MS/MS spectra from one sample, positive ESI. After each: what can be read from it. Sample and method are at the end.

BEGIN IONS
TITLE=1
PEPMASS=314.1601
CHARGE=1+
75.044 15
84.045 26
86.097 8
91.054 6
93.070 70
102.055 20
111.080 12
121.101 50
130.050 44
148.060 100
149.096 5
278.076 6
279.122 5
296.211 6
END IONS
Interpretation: C15H23NO6, [M+H]+, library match (level 2). SMILES OC(=O)C(CCC(=O)O)NCC=C(C)CCC=C(C)C(=O)O. RT 225 s.
Peaks: 149.096 C10H13O+; 148.060 C5H10NO4+; 130.050 C5H8NO3+; 111.080 C7H11O+; 102.055 C4H8NO2+; 93.070 C7H9+; 91.054 C7H7+; 84.045 C4H6NO+; 75.044 C3H7O2+

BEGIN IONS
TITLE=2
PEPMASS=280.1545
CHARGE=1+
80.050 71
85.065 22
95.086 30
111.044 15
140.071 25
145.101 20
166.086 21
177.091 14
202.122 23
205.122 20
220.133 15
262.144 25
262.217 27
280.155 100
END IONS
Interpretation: Ion formula C15H22NO4+; adduct and structure open. (p = 0.98). RT 275 s.
Peaks: 280.155 C15H22NO4+ precursor; 262.144 C15H20NO3+ (loss of H2O); 220.133 C13H18NO2+ (loss of C2H4O2); 205.122 C13H17O2+ (loss of C2H5NO2); 202.122 C13H16NO+ (loss of C2H6O3); 177.091 C11H13O2+; 166.086 C9H12NO2+; 145.101 C11H13+; 140.071 C7H10NO2+; 111.044 C6H7O2+; 95.086 C7H11+; 85.065 C5H9O+; 80.050 C5H6N+

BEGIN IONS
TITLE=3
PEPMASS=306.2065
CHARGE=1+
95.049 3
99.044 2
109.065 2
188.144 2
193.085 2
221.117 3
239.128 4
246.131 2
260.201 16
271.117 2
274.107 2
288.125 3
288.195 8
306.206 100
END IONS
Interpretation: Likely formula C18H27NO3 ([M+H]+, ion C18H28NO3+). (p = 0.73). RT 236 s.
Peaks: 306.206 C18H28NO3+ precursor; 288.195 C18H26NO2+ (loss of H2O); 260.201 C17H26NO+ (loss of CH2O2); 221.117 C13H17O3+ (loss of C5H11N); 193.085 C11H13O3+; 188.144 C13H18N+; 109.065 C7H9O+; 99.044 C5H7O2+; 95.049 C6H7O+

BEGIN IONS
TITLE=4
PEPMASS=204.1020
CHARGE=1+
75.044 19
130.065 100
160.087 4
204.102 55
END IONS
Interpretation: Ion formula C12H14NO2+; adduct and structure open. (p = 0.99). RT 267 s.
Peaks: 204.102 C12H14NO2+ precursor; 130.065 C9H8N+ (loss of C3H6O2); 75.044 C3H7O2+

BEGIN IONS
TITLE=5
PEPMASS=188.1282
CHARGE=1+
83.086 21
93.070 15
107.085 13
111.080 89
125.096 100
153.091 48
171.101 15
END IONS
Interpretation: Ion formula C9H18NO3+; adduct and structure open. Likely class: Lactones. (p = 1.00). RT 261 s.
Peaks: 171.101 C9H15O3+ (loss of NH3); 153.091 C9H13O2+ (loss of H2O + NH3); 125.096 C8H13O+ (loss of CH5NO2); 111.080 C7H11O+ (loss of C2H7NO2); 107.085 C8H11+ (loss of CH7NO3); 93.070 C7H9+ (loss of C2H9NO3); 83.086 C6H11+

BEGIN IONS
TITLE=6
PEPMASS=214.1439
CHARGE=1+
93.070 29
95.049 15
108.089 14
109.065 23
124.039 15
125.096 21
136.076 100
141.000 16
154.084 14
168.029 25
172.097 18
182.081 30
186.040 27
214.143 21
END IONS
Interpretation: Ion formula C11H20NO3+; adduct and structure open. (p = 0.97). RT 251 s.
Peaks: 214.143 C11H20NO3+ precursor; 172.097 C8H14NO3+ (loss of C3H6); 125.096 C8H13O+ (loss of C3H7NO2); 109.065 C7H9O+; 95.049 C6H7O+; 93.070 C7H9+

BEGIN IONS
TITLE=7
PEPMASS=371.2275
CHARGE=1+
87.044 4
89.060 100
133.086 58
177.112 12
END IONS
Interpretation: C16H34O9, seen as [M+H]+; assigned to Octaethylene glycol, OCCOCCOCCOCCOCCOCCOCCOCCO. Likely class: Organooxygen compounds. (p = 0.92). RT 219 s.
Candidates for C16H34O9 [M+H]+, with the chance of each: Octaethylene glycol, OCCOCCOCCOCCOCCOCCOCCOCCO: 92%; not listed: 8%
Peaks: 177.112 C8H17O4+; 133.086 C6H13O3+; 89.060 C4H9O2+; 87.044 C4H7O2+

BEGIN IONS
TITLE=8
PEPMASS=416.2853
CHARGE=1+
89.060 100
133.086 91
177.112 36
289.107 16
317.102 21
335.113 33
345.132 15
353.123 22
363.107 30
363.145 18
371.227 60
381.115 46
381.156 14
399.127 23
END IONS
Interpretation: Likely formula C18H38O9 ([M+NH4]+, ion C18H42NO9+). Likely class: Organooxygen compounds. (p = 0.93). RT 220 s.
Peaks: 371.227 C16H35O9+ (loss of C2H7N); 177.112 C8H17O4+; 133.086 C6H13O3+; 89.060 C4H9O2+

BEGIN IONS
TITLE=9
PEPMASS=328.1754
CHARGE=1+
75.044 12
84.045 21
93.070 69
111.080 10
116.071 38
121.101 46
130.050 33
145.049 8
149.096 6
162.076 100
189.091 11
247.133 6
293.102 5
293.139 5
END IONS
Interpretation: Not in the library, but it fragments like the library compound (CC(=CCNC(CCC(=O)O)C(=O)O)CCC=C(C)C(=O)O) offset by +14.0157 = +CH2. (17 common, 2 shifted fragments) So [M+H]+ of C16H25NO6. Probably one more CH2 (methylated form or homolog); the site is not known. The link is tentative. RT 259 s.
Peaks: 162.076 C6H12NO4+; 149.096 C10H13O+; 130.050 C5H8NO3+; 116.071 C5H10NO2+; 111.080 C7H11O+; 93.070 C7H9+; 84.045 C4H6NO+; 75.044 C3H7O2+

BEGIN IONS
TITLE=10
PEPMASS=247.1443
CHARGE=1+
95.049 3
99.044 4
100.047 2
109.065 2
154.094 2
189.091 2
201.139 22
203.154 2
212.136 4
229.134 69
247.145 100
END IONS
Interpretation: Ion formula C14H19N2O2+; adduct and structure open. (p = 0.99). RT 222 s.
Peaks: 247.145 C14H19N2O2+ precursor; 229.134 C14H17N2O+ (loss of H2O); 201.139 C13H17N2+ (loss of CH2O2); 99.044 C5H7O2+

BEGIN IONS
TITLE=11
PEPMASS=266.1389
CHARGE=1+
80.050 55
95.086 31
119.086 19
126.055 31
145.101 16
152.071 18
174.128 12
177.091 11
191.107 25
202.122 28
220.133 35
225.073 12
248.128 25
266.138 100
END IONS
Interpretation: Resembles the [M+H]+ spectrum of 3-Pyrrolidineacetic acid, 2-carboxy-4-[(1Z,3E,5R)-5-carboxy-1-methyl-1,3-hexadien-1-yl]-, (2S,3S,4S)- (CC(=CC=CC(C)C(=O)O)C1CNC(C(=O)O)C1CC(=O)O, m/z 312.1442); the precursor differs by -CH2O2. (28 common, 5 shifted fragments) That gives C14H19NO4 ([M+H]+). The link is tentative. RT 228 s.
Peaks: 266.138 C14H20NO4+ precursor; 248.128 C14H18NO3+ (loss of H2O); 220.133 C13H18NO2+ (loss of CH2O2); 202.122 C13H16NO+ (loss of CH2O2 + H2O); 191.107 C12H15O2+ (loss of C2H5NO2); 174.128 C12H16N+ (loss of C2H4O4); 152.071 C8H10NO2+; 145.101 C11H13+; 126.055 C6H8NO2+; 119.086 C9H11+; 95.086 C7H11+; 80.050 C5H6N+

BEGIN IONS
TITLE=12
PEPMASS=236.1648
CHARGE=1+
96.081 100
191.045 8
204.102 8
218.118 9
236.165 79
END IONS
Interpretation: Ion formula C14H22NO2+; adduct and structure open. (p = 0.96). RT 226 s.
Peaks: 236.165 C14H22NO2+ precursor; 96.081 C6H10N+

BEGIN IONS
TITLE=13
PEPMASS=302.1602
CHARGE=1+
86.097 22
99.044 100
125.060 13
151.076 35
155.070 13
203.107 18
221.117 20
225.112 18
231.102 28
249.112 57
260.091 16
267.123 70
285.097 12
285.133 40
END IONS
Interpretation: Ion formula C14H24NO6+; adduct and structure open. (p = 1.00). RT 225 s.
Peaks: 285.133 C14H21O6+ (loss of NH3); 267.123 C14H19O5+ (loss of H2O + NH3); 249.112 C14H17O4+ (loss of 2 H2O + NH3); 231.102 C14H15O3+ (loss of H9NO3); 225.112 C12H17O4+ (loss of C2H7NO2); 221.117 C13H17O3+ (loss of CH7NO3); 203.107 C13H15O2+ (loss of CH9NO4); 155.070 C8H11O3+; 151.076 C9H11O2+; 125.060 C7H9O2+; 99.044 C5H7O2+

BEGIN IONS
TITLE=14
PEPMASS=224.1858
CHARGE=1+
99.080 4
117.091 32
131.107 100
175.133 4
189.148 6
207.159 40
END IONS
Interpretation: Likely formula C10H22O4 ([M+NH4]+, ion C10H26NO4+). Likely class: Organooxygen compounds. (p = 0.99). RT 273 s.
Candidates for C10H22O4 [M+NH4]+, with the chance of each: COCC(C)OCC(C)OCC(C)O: 8%; 3-[3-(3-methoxypropoxy)propoxy]propan-1-ol, COCCCOCCCOCCCO: 7%; 1-[1-(2-methoxypropoxy)propan-2-yloxy]propan-2-ol, COC(C)COCC(C)OCC(C)O: 7%; 1-[2-(2-methoxypropoxy)propoxy]propan-2-ol, COC(C)COC(C)COCC(C)O: 3%; not listed: 75%
Peaks: 207.159 C10H23O4+ (loss of NH3); 189.148 C10H21O3+ (loss of H2O + NH3); 131.107 C7H15O2+ (loss of C3H11NO2); 117.091 C6H13O2+; 99.080 C6H11O+

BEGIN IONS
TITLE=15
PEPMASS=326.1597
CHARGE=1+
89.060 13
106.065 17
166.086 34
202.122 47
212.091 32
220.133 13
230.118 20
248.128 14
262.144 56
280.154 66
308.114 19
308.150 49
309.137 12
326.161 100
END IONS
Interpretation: Likely formula C16H23NO6 ([M+H]+, ion C16H24NO6+). Likely class: Carboxylic acids and derivatives. (p = 0.90). RT 244 s.
Peaks: 326.161 C16H24NO6+ precursor; 308.150 C16H22NO5+ (loss of H2O); 280.154 C15H22NO4+ (loss of CH2O2); 262.144 C15H20NO3+ (loss of CH2O2 + H2O); 248.128 C14H18NO3+ (loss of C2H6O3); 230.118 C14H16NO2+ (loss of C2H8O4); 220.133 C13H18NO2+; 212.091 C10H14NO4+; 202.122 C13H16NO+; 166.086 C9H12NO2+; 106.065 C7H8N+; 89.060 C4H9O2+

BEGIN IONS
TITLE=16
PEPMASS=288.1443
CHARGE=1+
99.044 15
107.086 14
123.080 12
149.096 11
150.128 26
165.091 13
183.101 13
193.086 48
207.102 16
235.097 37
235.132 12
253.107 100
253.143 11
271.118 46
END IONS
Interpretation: Ion formula C13H22NO6+; adduct and structure open. (p = 1.00). RT 245 s.
Peaks: 271.118 C13H19O6+ (loss of NH3); 253.107 C13H17O5+ (loss of H2O + NH3); 235.097 C13H15O4+ (loss of 2 H2O + NH3); 207.102 C12H15O3+ (loss of CH7NO3); 193.086 C11H13O3+ (loss of C2H9NO3); 183.101 C10H15O3+; 165.091 C10H13O2+; 150.128 C10H16N+; 149.096 C10H13O+; 107.086 C8H11+; 99.044 C5H7O2+

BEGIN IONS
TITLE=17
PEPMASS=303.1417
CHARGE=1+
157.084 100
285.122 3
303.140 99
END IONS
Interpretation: Likely formula C12H24O7 ([M+Na]+, ion C12H24NaO7+). (p = 0.96). RT 222 s.
Peaks: 303.140 C12H24NaO7+ precursor; 157.084 C6H14NaO3+

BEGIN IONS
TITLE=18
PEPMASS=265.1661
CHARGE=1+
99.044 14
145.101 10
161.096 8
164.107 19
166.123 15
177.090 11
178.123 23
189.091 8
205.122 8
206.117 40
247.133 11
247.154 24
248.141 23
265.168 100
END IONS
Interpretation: Best formula C13H20N4O2 as [M+H]+; not identified further. RT 243 s.
Peaks: 265.168 C13H21N4O2+ precursor; 247.154 C13H19N4O+ (loss of H2O); 206.117 C12H16NO2+ (loss of CH5N3); 178.123 C11H16NO+ (loss of C2H5N3O); 177.090 C9H11N3O+•; 166.123 C10H16NO+ (loss of C3H5N3O); 164.107 C10H14NO+; 161.096 C11H13O+; 145.101 C11H13+; 99.044 C5H7O2+

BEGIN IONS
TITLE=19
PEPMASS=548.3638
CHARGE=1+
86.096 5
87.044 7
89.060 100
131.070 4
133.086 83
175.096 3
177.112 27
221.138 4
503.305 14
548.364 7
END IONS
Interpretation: Likely formula C24H50O12 ([M+NH4]+, ion C24H54NO12+). Likely class: Organooxygen compounds. (p = 0.92). RT 259 s.
Candidates for C24H50O12 [M+NH4]+, with the chance of each: CCOCCOCCOCCOCCOCCOCCOCCOCCOCCOCCOCCO (in silico): 13%; not listed: 87%
Peaks: 548.364 C24H54NO12+ precursor; 503.305 C22H47O12+ (loss of C2H7N); 221.138 C10H21O5+; 177.112 C8H17O4+; 133.086 C6H13O3+; 131.070 C6H11O3+; 89.060 C4H9O2+; 87.044 C4H7O2+

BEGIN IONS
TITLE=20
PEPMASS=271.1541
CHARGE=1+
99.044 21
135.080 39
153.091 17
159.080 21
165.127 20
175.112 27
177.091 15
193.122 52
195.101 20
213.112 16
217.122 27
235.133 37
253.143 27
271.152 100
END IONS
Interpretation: Not annotated. RT 270 s.

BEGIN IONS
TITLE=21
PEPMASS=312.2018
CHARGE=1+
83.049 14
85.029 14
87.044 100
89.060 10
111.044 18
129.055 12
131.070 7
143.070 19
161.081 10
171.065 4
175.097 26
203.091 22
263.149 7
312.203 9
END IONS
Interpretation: Likely formula C13H26O7 ([M+NH4]+, ion C13H30NO7+). (p = 0.90). RT 241 s.
Peaks: 312.203 C13H30NO7+ precursor; 263.149 C12H23O6+ (loss of CH7NO); 171.065 C8H11O4+; 161.081 C7H13O4+; 143.070 C7H11O3+; 131.070 C6H11O3+; 129.055 C6H9O3+; 111.044 C6H7O2+; 89.060 C4H9O2+; 87.044 C4H7O2+; 85.029 C4H5O2+; 83.049 C5H7O+

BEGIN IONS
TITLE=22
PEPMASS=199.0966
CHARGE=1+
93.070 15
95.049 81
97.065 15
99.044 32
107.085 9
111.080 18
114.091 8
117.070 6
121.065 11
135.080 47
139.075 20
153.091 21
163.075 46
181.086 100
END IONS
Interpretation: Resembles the [M+H]+ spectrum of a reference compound (CC=CC(CC(=O)O)CC(=O)O, m/z 173.0808); the precursor differs by +C2H2. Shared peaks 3, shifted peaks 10. So [M+H]+ of C10H14O4. The scaffold is a hypothesis. RT 230 s.
Peaks: 181.086 C10H13O3+ (loss of H2O); 163.075 C10H11O2+ (loss of 2 H2O); 153.091 C9H13O2+ (loss of CH2O2); 139.075 C8H11O2+ (loss of C2H4O2); 135.080 C9H11O+ (loss of CH2O2 + H2O); 121.065 C8H9O+ (loss of C2H6O3); 117.070 C9H9+ (loss of CH6O4); 111.080 C7H11O+ (loss of C3H4O3); 107.085 C8H11+ (loss of C2H4O4); 95.049 C6H7O+

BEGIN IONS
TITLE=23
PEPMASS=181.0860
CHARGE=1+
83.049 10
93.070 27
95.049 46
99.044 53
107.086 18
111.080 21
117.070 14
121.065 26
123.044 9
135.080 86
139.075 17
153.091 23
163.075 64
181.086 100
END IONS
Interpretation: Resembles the [M+H-H2O]+ spectrum of 3,4-dihydroxyphenylglycol (OCC(O)c1ccc(O)c(O)c1, m/z 153.0546); the precursor differs by +C2H4. (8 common, 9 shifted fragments) That gives C10H13O3+. The link is tentative. Possibly an in-source product of scan 22. RT 231 s.
Peaks: 181.086 C10H13O3+ precursor; 163.075 C10H11O2+ (loss of H2O); 153.091 C9H13O2+ (loss of CO); 139.075 C8H11O2+ (loss of C2H2O); 135.080 C9H11O+ (loss of CH2O2); 123.044 C7H7O2+ (loss of C3H6O); 121.065 C8H9O+ (loss of C2H4O2); 111.080 C7H11O+ (loss of C3H2O2); 107.086 C8H11+ (loss of C2H2O3); 95.049 C6H7O+ (loss of C4H6O2); 93.070 C7H9+ (loss of C3H4O3); 83.049 C5H7O+ (loss of C5H6O2)

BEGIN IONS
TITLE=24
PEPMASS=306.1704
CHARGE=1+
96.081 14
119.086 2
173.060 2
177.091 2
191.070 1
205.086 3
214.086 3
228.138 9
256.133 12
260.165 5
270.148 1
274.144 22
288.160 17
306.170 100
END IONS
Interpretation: Likely formula C17H23NO4 ([M+H]+, ion C17H24NO4+). (p = 0.89). RT 226 s.
Peaks: 306.170 C17H24NO4+ precursor; 288.160 C17H22NO3+ (loss of H2O); 274.144 C16H20NO3+ (loss of CH4O); 260.165 C16H22NO2+ (loss of CH2O2); 256.133 C16H18NO2+ (loss of CH6O2); 228.138 C15H18NO+ (loss of C2H6O3); 205.086 C12H13O3+; 191.070 C11H11O3+; 177.091 C11H13O2+; 173.060 C11H9O2+; 119.086 C9H11+; 96.081 C6H10N+

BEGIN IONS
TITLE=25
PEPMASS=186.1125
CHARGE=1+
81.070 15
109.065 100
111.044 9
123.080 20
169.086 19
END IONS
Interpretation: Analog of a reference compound (NCC1(CC(=O)O)CC2CCCC21); mass difference +1.9793, +O -CH2. 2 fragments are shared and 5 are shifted. That gives C9H15NO3 ([M+H]+). The formula is firmer than the structure. RT 250 s.
Peaks: 169.086 C9H13O3+ (loss of NH3); 109.065 C7H9O+ (loss of C2H7NO2); 81.070 C6H9+

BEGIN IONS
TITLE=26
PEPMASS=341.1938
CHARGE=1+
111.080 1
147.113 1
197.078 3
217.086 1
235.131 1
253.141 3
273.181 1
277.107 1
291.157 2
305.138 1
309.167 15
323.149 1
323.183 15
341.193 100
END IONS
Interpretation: Likely formula C16H30O6 ([M+Na]+, ion C16H30NaO6+). (p = 0.97). RT 265 s.
Peaks: 341.193 C16H30NaO6+ precursor; 323.183 C16H28NaO5+ (loss of H2O); 309.167 C15H26NaO5+ (loss of CH4O); 253.141 C12H22NaO4+ (loss of C4H8O2); 235.131 C12H20NaO3+; 197.078 C8H14NaO4+; 111.080 C7H11O+

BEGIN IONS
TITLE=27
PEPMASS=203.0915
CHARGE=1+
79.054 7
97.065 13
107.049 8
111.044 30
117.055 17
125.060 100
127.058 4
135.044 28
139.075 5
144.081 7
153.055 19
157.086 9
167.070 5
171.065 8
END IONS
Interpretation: Ion formula C9H15O5+; adduct and structure open. (p = 1.00). RT 228 s.
Peaks: 171.065 C8H11O4+ (loss of CH4O); 167.070 C9H11O3+ (loss of 2 H2O); 157.086 C8H13O3+ (loss of CH2O2); 153.055 C8H9O3+ (loss of CH6O2); 139.075 C8H11O2+ (loss of CH2O2 + H2O); 135.044 C8H7O2+ (loss of CH8O3); 125.060 C7H9O2+ (loss of C2H6O3); 117.055 C5H9O3+ (loss of C4H6O2); 111.044 C6H7O2+ (loss of C3H8O3); 107.049 C7H7O+ (loss of C2H8O4); 97.065 C6H9O+; 79.054 C6H7+

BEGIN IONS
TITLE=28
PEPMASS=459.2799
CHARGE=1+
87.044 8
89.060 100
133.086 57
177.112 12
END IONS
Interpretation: C20H42O11, seen as [M+H]+; assigned to decaethylene glycol, OCCOCCOCCOCCOCCOCCOCCOCCOCCOCCO. Likely class: Organooxygen compounds. (p = 0.92). RT 246 s.
Candidates for C20H42O11 [M+H]+, with the chance of each: decaethylene glycol, OCCOCCOCCOCCOCCOCCOCCOCCOCCOCCO: 92%; not listed: 8%
Peaks: 177.112 C8H17O4+; 133.086 C6H13O3+; 89.060 C4H9O2+; 87.044 C4H7O2+

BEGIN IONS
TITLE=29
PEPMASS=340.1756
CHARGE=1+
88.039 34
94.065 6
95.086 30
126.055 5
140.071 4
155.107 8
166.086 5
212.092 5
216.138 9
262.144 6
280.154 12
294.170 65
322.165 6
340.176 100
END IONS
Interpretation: Likely formula C17H25NO6 ([M+H]+, ion C17H26NO6+). Likely class: Carboxylic acids and derivatives. (p = 0.93). RT 271 s.
Peaks: 340.176 C17H26NO6+ precursor; 322.165 C17H24NO5+ (loss of H2O); 294.170 C16H24NO4+ (loss of CH2O2); 280.154 C15H22NO4+ (loss of C2H4O2); 262.144 C15H20NO3+ (loss of C2H6O3); 216.138 C14H18NO+; 212.092 C10H14NO4+; 166.086 C9H12NO2+; 155.107 C9H15O2+; 140.071 C7H10NO2+; 126.055 C6H8NO2+; 95.086 C7H11+; 94.065 C6H8N+; 88.039 C3H6NO2+

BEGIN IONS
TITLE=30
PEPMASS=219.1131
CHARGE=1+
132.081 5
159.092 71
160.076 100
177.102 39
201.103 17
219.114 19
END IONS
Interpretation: Likely formula C12H14N2O2 ([M+H]+, ion C12H15N2O2+). Likely class: Indoles and derivatives. (p = 1.00). RT 239 s.
Candidates for C12H14N2O2 [M+H]+, with the chance of each: N-Acetylserotonin, CC(=O)NCCc1c[nH]c2ccc(O)cc12: 11%; 3a-acetoxyl-1,2,3,3a,8,8a-hexahydropyrrolo-[2,3-b]indol, CC(=O)OC12CCNC1Nc1ccccc12: 3%; not listed: 86%
Peaks: 219.114 C12H15N2O2+ precursor; 201.103 C12H13N2O+ (loss of H2O); 177.102 C10H13N2O+ (loss of C2H2O); 160.076 C10H10NO+ (loss of C2H5NO); 159.092 C10H11N2+ (loss of C2H4O2); 132.081 C9H10N+ (loss of C3H5NO2)

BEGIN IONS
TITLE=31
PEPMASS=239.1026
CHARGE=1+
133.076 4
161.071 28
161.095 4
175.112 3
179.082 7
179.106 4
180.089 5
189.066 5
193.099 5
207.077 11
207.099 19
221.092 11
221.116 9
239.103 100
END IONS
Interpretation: Likely formula C11H14N2O4 ([M+H]+, ion C11H15N2O4+). (p = 0.94). RT 257 s.
Candidates for C11H14N2O4 [M+H]+, with the chance of each: 3-[5-(3-methoxy-3-oxopropyl)pyrazin-2-yl]propanoic acid, COC(=O)CCc1cnc(CCC(=O)O)cn1: 17%; not listed: 83%
Peaks: 239.103 C11H15N2O4+ precursor; 221.092 C11H13N2O3+ (loss of H2O); 207.077 C10H11N2O3+ (loss of CH4O); 189.066 C10H9N2O2+ (loss of CH6O2); 180.089 C9H12N2O2+•; 179.082 C9H11N2O2+ (loss of C2H4O2); 161.071 C9H9N2O+ (loss of C2H6O3); 133.076 C8H9N2+

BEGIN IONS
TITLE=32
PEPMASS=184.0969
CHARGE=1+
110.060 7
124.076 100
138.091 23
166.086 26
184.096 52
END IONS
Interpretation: Ion formula C9H14NO3+; adduct and structure open. (p = 1.00). RT 244 s.
Peaks: 184.096 C9H14NO3+ precursor; 166.086 C9H12NO2+ (loss of H2O); 138.091 C8H12NO+ (loss of CH2O2); 124.076 C7H10NO+ (loss of C2H4O2); 110.060 C6H8NO+ (loss of C3H6O2)

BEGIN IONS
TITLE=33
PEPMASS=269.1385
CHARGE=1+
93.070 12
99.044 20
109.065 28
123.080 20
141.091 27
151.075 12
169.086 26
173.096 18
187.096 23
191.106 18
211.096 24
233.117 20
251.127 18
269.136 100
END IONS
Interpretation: No annotation. RT 249 s.

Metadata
Source given for the study: environmental samples
MS platform: Q Exactive
Preparation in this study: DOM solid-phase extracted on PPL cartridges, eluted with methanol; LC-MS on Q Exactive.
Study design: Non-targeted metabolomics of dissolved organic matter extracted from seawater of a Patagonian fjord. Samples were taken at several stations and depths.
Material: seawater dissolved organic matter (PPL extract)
Extract: PPL solid-phase extraction, methanol
Setting: water depth 12 m
Title: DOM - Patagonia Fjord
MassIVE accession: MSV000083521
